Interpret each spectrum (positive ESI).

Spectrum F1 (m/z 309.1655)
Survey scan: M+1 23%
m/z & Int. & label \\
225.123 & 138 &  \\
130.086 & 78 & C6H12NO2+ \\
128.071 & 131 & C6H10NO2+ \\
84.081 & 999 & C5H10N+ \\
82.066 & 98 & C5H8N+ \\
81.034 & 55 & C5H5O+ \\
56.050 & 114 & C3H6N+ \\
55.055 & 72 & C4H7+ \\
Formula C12H24N2O7, ion [M+H]+. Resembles fructosyl-lysine (C(CCCNCC(=O)C(O)C(O)C(O)CO)C(N)C(=O)O) but not peak for peak; possibly an isomer. Retention 76 s. Collision energy 60.

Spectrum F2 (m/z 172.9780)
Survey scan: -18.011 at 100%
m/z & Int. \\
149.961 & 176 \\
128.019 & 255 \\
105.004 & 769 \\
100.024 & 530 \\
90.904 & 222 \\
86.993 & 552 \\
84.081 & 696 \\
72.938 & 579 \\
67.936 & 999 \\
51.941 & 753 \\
No confident match or formula. Retention 78 s. Collision energy 60.

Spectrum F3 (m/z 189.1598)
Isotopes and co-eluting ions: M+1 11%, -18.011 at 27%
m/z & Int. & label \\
189.160 & 105 & C9H21N2O2+ precursor \\
130.086 & 177 & C6H12NO2+ (loss of C3H9N) \\
84.081 & 999 & C5H10N+ \\
67.055 & 94 & C5H7+ \\
60.082 & 165 & C3H10N+ protonated trimethylamine \\
56.050 & 74 & C3H6N+ \\
[M+H]+ of Nepsilon,nepsilon,nepsilon-trimethyllysine (C9H20N2O2); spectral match. C[N+](C)(C)CCCCC(N)C(=O)[O-]. Retention 78 s. Collision energy 60.

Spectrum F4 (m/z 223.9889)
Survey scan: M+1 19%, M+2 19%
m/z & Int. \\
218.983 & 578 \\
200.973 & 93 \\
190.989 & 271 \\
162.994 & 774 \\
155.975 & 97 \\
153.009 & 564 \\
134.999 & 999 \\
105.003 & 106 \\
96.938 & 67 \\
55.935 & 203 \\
Not annotated. Retention 78 s. Collision energy 60.

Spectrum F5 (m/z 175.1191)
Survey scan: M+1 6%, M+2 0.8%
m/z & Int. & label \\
175.119 & 142 & C6H15N4O2+ precursor \\
130.098 & 43 & C5H12N3O+ (loss of CH3NO) \\
116.071 & 91 & C5H10NO2+ from *CCCC(N)C(=O)O \\
97.008 & 54 &  \\
84.081 & 92 &  \\
72.082 & 38 & C4H10N+ \\
70.066 & 999 & C4H8N+ \\
60.057 & 211 &  \\
[M+H]+, C6H14N4O2, N=C(N)NCCCC(N)C(=O)O, Arginine [level 2]. Belongs to Carboxylic acids and derivatives. Retention 82 s. Collision energy 60.

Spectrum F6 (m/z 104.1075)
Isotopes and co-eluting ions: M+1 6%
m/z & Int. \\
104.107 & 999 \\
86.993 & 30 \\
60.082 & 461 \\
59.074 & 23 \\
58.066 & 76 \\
Not annotated. Retention 84 s. Collision energy 60.

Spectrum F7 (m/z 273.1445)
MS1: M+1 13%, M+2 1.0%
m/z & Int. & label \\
273.144 & 76 & C12H21N2O5+ precursor \\
194.944 & 32 &  \\
130.086 & 146 & C6H12NO2+ \\
84.081 & 999 & C5H10N+ \\
83.037 & 34 &  \\
67.055 & 67 & C5H7+ \\
56.050 & 100 & C3H6N+ \\
Composition C12H21N2O5+; not identified further. Class: Carboxylic acids and derivatives. (p = 0.98). Retention 84 s. Collision energy 60.

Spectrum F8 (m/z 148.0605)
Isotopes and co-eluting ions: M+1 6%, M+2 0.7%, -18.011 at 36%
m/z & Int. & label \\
130.050 & 85 & C5H8NO3+ (loss of H2O) \\
102.055 & 134 & C4H8NO2+ (loss of CH2O2) \\
84.045 & 999 & C4H6NO+ (loss of CH2O2 + H2O) \\
56.050 & 190 & C3H6N+ (loss of C2H4O4) \\
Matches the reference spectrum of glutamic acid. Formula C5H9NO4, ion [M+H]+, structure C(CC(N)C(=O)O)C(=O)O. Retention 89 s. Collision energy 60.

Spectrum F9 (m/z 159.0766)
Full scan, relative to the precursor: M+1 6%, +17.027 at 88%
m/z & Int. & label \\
159.076 & 66 & C6H11N2O3+ precursor \\
131.974 & 74 &  \\
114.055 & 45 & C5H8NO2+ (loss of CH3NO) \\
113.964 & 172 &  \\
113.071 & 210 & C5H9N2O+ (loss of CH2O2) \\
90.948 & 64 &  \\
72.938 & 217 &  \\
70.066 & 999 & C4H8N+ (loss of C2H3NO3) \\
56.943 & 227 &  \\
55.935 & 42 &  \\
Composition C6H11N2O3+; not identified further. Class: Carboxylic acids and derivatives. (p = 1.00). Retention 91 s. Collision energy 60.

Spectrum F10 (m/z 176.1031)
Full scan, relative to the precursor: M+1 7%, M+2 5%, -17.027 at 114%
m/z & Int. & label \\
159.076 & 181 & C6H11N2O3+ (loss of NH3) \\
115.087 & 33 & C5H11N2O+ (loss of CH3NO2) \\
114.055 & 34 & C5H8NO2+ (loss of CH6N2O) \\
113.071 & 209 & C5H9N2O+ (loss of CH5NO2) \\
70.066 & 999 & C4H8N+ \\
Level 2: Citrulline | C6H13N3O3 | [M+H]+ | C(=O)(O)C(N)CCCNC(N)=O. (Organic acids and derivatives > Carboxylic acids and derivatives). Retention 91 s. Collision energy 60.

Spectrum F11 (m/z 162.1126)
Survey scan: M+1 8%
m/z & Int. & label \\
162.113 & 903 & C7H16NO3+ precursor \\
116.972 & 501 &  \\
103.039 & 110 & C4H7O3+ (loss of C3H9N) \\
85.029 & 117 & C4H5O2+ (loss of C3H11NO) \\
75.946 & 143 &  \\
60.082 & 179 & C3H10N+ \\
59.074 & 489 &  \\
58.944 & 201 &  \\
58.066 & 999 & C3H8N+ \\
57.936 & 263 &  \\
Composition C7H16NO3+; not identified further. (p = 1.00). Retention 93 s. Collision energy 60.

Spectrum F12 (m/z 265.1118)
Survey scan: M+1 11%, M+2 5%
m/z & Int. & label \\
144.048 & 309 & C6H10NOS+ \\
126.037 & 44 & C6H8NS+ \\
122.071 & 999 & C6H8N3+ from *Cc1cnc(C)[nH]c1=N \\
113.030 & 102 &  \\
98.976 & 34 &  \\
81.045 & 429 & C4H5N2+ \\
80.050 & 54 & C5H6N+ \\
54.035 & 63 & C3H4N+ \\
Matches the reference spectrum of Thiamine. Formula C12H17N4OS, ion [M]+, structure Cc1ncc(C[n+]2csc(CCO)c2C)c(=N)[nH]1. Retention 95 s. Collision energy 60.

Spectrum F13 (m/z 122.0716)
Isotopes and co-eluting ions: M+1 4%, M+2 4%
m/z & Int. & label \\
122.072 & 735 & C6H8N3+ precursor \\
105.004 & 57 &  \\
97.008 & 53 &  \\
95.050 & 101 &  \\
81.045 & 999 & C4H5N2+ (loss of C2H3N) \\
80.050 & 156 & C5H6N+ (loss of CH2N2) \\
79.055 & 50 &  \\
62.930 & 93 &  \\
56.966 & 65 &  \\
54.035 & 266 & C3H4N+ (loss of C3H4N2) \\
Composition C6H8N3+; not identified further. (p = 1.00). Retention 95 s. Collision energy 60.

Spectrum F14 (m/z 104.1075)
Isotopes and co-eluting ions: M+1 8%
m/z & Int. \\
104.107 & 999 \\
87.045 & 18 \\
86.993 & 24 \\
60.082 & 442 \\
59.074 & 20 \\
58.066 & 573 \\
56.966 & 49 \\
No annotation. Retention 97 s. Collision energy 60.

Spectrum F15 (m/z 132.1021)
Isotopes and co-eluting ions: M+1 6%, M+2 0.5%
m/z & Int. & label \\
132.102 & 729 & C6H14NO2+ precursor \\
90.948 & 58 &  \\
72.938 & 273 &  \\
59.074 & 635 &  \\
58.066 & 999 & C3H8N+ (loss of C3H6O2) \\
Composition C6H14NO2+; not identified further. (p = 1.00). Retention 99 s. Collision energy 60.
Possible structures (probability): Alanine betaine, CC(C(=O)[O-])[N+](C)(C)C as [M+H]+ 37%; Beta-alanine betaine, C[N+](C)(C)CCC(=O)[O-] as [M+H]+ 5%; (3-hydroxy-2-oxopropyl)-trimethylazanium, C[N+](C)(C)CC(=O)CO as [M]+ 5%; (1-hydroxy-2-oxopropyl)-trimethylazanium, CC(=O)C(O)[N+](C)(C)C as [M]+ 4%; something else 49%

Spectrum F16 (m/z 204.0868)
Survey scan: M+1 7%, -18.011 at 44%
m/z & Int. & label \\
144.066 & 342 & C6H10NO3+ (loss of C2H4O2) \\
138.055 & 999 & C7H8NO2+ (loss of CH6O3) \\
126.055 & 464 & C6H8NO2+ (loss of C2H6O3) \\
98.061 & 229 & C5H8NO+ \\
96.045 & 853 & C5H6NO+ \\
84.045 & 923 & C4H6NO+ \\
72.938 & 303 &  \\
69.034 & 204 & C4H5O+ \\
56.050 & 193 & C3H6N+ \\
55.935 & 241 &  \\
Composition C8H14NO5+; not identified further. (p = 1.00). Retention 102 s. Collision energy 60.

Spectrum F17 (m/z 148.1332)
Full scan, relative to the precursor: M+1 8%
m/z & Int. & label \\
148.133 & 999 & C7H18NO2+ precursor \\
89.060 & 18 &  \\
84.045 & 30 &  \\
60.082 & 323 & C3H10N+ (loss of C4H8O2) \\
58.066 & 35 & C3H8N+ (loss of C4H10O2) \\
Composition C7H18NO2+; not identified further. Class: Organonitrogen compounds. (p = 1.00). Retention 104 s. Collision energy 60.
Possible structures for C7H18NO2 [M]+ (probability): 2-(2-hydroxyethoxy)ethyl-trimethylazanium, C[N+](C)(C)CCOCCO 14%; CC(O)C(O)C[N+](C)(C)C (in silico) 8%; 2,4-dihydroxybutyl(trimethyl)azanium, C[N+](C)(C)CC(O)CCO 5%; something else 73%

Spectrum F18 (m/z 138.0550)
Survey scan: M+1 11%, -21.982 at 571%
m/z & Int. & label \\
138.055 & 883 & C7H8NO2+ precursor \\
124.039 & 48 & C6H6NO2+ (loss of CH2) \\
110.060 & 47 & C6H8NO+ (loss of CO) \\
96.045 & 999 & C5H6NO+ (loss of C2H2O) \\
94.066 & 334 & C6H8N+ (loss of CO2) \\
93.058 & 46 &  \\
78.035 & 77 & C5H4N+ (loss of C2H4O2) \\
69.034 & 106 & C4H5O+ (loss of C3H3NO) \\
68.050 & 58 & C4H6N+ (loss of C3H2O2) \\
65.039 & 57 & C5H5+ (loss of C2H3NO2) \\
Composition C7H8NO2+; not identified further. Class: Pyridines and derivatives. (p = 1.00) Possibly an in-source product of F16. Retention 104 s. Collision energy 60.

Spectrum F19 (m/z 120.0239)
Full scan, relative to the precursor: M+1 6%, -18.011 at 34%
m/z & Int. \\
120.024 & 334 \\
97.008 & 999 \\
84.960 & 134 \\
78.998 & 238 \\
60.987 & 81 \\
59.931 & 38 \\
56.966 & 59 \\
Unknown. Retention 114 s. Collision energy 60.

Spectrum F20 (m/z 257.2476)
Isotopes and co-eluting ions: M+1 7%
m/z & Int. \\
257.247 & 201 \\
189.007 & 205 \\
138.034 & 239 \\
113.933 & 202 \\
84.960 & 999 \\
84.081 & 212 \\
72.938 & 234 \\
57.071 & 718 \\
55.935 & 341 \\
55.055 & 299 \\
Not annotated. Retention 121 s. Collision energy 60.

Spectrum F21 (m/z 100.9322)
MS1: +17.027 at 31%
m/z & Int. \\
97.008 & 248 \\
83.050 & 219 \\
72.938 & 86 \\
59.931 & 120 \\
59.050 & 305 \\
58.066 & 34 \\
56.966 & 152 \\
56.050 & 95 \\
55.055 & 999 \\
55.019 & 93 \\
No confident match or formula. Retention 125 s. Collision energy 60.

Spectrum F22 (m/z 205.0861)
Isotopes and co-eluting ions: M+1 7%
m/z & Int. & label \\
149.023 & 999 & C8H5O3+ (loss of C4H8) \\
121.038 & 56 &  \\
121.029 & 283 & C7H5O2+ (loss of C5H8O) \\
98.061 & 47 &  \\
93.034 & 91 & C6H5O+ \\
90.948 & 111 &  \\
72.938 & 125 &  \\
65.039 & 447 & C5H5+ \\
57.071 & 119 & C4H9+ \\
55.935 & 93 &  \\
Monobutyl phthalate, CCCCOC(=O)c1ccccc1C(=O)O or a close isomer (C12H14O4, [M+H-H2O]+). Class: Benzene and substituted derivatives. (p = 0.90). Retention 125 s. Collision energy 60.
Possible structures for C12H14O4 [M+H-H2O]+ (probability): Monobutyl phthalate, CCCCOC(=O)c1ccccc1C(=O)O 47%; something else 53%

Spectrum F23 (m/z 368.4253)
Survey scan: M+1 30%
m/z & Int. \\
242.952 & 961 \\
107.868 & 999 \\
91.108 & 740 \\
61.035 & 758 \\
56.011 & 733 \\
Unknown. Retention 127 s. Collision energy 60.

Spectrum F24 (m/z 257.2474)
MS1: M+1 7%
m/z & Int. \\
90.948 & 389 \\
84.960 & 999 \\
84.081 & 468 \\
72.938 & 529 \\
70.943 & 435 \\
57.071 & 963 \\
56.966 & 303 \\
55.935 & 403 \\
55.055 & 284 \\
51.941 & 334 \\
No annotation. Retention 134 s. Collision energy 60.

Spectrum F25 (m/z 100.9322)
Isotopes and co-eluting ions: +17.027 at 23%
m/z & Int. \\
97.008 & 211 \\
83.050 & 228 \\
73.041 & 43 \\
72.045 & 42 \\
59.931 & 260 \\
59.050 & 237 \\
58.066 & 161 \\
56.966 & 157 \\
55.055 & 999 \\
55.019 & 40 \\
Not annotated. Retention 138 s. Collision energy 60.

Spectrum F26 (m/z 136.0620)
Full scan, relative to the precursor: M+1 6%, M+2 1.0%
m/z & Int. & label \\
136.062 & 999 & C5H6N5+ precursor \\
119.036 & 273 & C5H3N4+ (loss of NH3) \\
109.051 & 20 & C4H5N4+ (loss of HCN) \\
94.041 & 54 & C4H4N3+ (loss of CH2N2) \\
92.025 & 51 & C4H2N3+ (loss of CH4N2) \\
90.948 & 18 &  \\
72.938 & 43 &  \\
67.030 & 32 & C3H3N2+ (loss of C2H3N3) \\
56.943 & 11 &  \\
55.935 & 18 &  \\
Neutral formula C5H5N5 ([M+H]+); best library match Adenine, SMILES Nc1nc[nH]c2ncnc1-2. Retention 147 s. Collision energy 60.

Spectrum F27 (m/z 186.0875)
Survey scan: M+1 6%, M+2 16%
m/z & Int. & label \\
186.087 & 999 & C7H12N3O3+ precursor \\
158.093 & 76 & C6H12N3O2+ (loss of CO) \\
140.107 & 82 &  \\
140.082 & 143 & C6H10N3O+ (loss of CH2O2) \\
115.051 & 131 & C4H7N2O2+ (loss of C3H5NO) \\
87.056 & 559 & C3H7N2O+ (loss of C4H5NO2) \\
72.938 & 71 &  \\
72.045 & 122 & C3H6NO+ \\
70.066 & 74 & C4H8N+ \\
69.046 & 137 & C3H5N2+ \\
Composition C7H12N3O3+; not identified further. (p = 0.92). Retention 147 s. Collision energy 60.

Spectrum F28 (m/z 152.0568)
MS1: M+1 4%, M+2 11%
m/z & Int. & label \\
152.057 & 999 & C5H6N5O+ precursor \\
135.030 & 183 & C5H3N4O+ (loss of NH3) \\
128.046 & 213 &  \\
110.035 & 335 & C4H4N3O+ (loss of CH2N2) \\
109.052 & 150 & C4H5N4+ (loss of HNCO) \\
107.960 & 61 &  \\
107.036 & 56 & C4H3N4+ (loss of CH3NO) \\
92.901 & 178 &  \\
82.041 & 63 & C3H4N3+ (loss of C2H2N2O) \\
55.030 & 103 & C2H3N2+ (loss of C3H3N3O) \\
Composition C5H6N5O+; not identified further. Class: Imidazopyrimidines. (p = 1.00). Retention 147 s. Collision energy 60.

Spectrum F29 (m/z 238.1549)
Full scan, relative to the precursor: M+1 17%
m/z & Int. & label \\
176.070 & 103 &  \\
150.055 & 320 & C8H8NO2+ (loss of C4H12N2) \\
132.081 & 63 & C9H10N+ \\
117.058 & 48 &  \\
101.108 & 125 & C5H13N2+ \\
84.081 & 45 & C5H10N+ \\
79.055 & 62 & C6H7+ \\
72.082 & 355 & C4H10N+ \\
58.066 & 999 & C3H8N+ \\
56.050 & 42 & C3H6N+ \\
Likely formula C12H19N3O2 ([M+H]+, ion C12H20N3O2+). Class: Benzene and substituted derivatives. (p = 0.99). Retention 149 s. Collision energy 60.

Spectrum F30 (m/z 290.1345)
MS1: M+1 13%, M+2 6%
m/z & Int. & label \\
290.134 & 999 & C11H20N3O6+ precursor \\
272.124 & 124 &  \\
200.103 & 110 &  \\
146.092 & 504 & C5H12N3O2+ \\
111.056 & 94 & C5H7N2O+ \\
87.045 & 553 & C4H7O2+ \\
86.061 & 519 & C4H8NO+ \\
70.066 & 94 & C4H8N+ \\
69.034 & 133 & C4H5O+ \\
60.056 & 128 &  \\
Composition C11H20N3O6+; not identified further. (p = 0.98). Retention 151 s. Collision energy 60.

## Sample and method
Sample origin: Rattus norvegicus
MS platform: Thermo Q Exactive Orbitrap
Preparation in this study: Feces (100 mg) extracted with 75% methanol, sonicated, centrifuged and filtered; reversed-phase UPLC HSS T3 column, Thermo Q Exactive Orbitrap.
Run details: material: feces; dose: 0.07875 g/kg body weight; treatment: Rhododendron molle extract; time: 2 weeks; health: CCl4-induced liver fibrosis
Project: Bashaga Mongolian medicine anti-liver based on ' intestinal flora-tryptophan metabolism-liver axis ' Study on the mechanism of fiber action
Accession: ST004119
